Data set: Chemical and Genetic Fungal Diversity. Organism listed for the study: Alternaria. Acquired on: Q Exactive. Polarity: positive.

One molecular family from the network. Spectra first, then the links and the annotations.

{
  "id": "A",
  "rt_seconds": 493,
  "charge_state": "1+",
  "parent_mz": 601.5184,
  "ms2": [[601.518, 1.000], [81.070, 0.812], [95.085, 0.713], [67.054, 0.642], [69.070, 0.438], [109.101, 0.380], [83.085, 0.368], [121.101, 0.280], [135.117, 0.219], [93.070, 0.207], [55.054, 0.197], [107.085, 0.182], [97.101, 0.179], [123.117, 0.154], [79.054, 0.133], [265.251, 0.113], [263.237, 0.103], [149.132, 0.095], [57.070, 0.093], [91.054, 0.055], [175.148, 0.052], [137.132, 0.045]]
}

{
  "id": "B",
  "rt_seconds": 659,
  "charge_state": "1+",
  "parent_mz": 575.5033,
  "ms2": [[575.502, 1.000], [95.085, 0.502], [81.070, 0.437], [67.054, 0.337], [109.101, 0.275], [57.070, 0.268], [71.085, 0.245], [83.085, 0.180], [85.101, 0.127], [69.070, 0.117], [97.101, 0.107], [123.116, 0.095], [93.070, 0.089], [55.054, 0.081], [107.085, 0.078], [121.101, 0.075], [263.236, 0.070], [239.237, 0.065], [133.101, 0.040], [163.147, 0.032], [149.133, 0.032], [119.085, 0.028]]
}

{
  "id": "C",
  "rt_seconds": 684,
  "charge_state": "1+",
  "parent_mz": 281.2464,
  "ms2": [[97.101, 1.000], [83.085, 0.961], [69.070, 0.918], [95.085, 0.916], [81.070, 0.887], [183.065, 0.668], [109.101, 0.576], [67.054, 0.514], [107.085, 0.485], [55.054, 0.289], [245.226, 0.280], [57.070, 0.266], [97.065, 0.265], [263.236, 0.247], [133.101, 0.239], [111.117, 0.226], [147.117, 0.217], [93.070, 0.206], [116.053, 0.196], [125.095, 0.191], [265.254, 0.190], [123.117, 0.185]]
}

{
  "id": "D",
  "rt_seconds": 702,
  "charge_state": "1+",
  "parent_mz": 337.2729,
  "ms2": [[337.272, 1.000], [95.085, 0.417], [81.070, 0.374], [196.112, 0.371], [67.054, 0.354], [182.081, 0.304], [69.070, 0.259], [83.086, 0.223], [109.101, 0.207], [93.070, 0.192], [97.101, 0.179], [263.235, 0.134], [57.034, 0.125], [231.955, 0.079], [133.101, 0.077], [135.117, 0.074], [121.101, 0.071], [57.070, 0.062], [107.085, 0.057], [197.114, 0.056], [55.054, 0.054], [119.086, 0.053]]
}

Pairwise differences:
A = B +C2H2 (26.015)
A = D +C18H32O (264.246)
A = C +C21H36O2 (320.272)

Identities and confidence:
A: C39H69O4+; most likely C39H70O5 as [M+H-H2O]+. No structure assigned. Likely class: Glycerolipids.
B: The ion is C37H67O4+. Likely class: Glycerolipids.
D: The ion is C21H37O3+.
C: The ion is C18H33O2+. Likely class: Fatty Acyls.
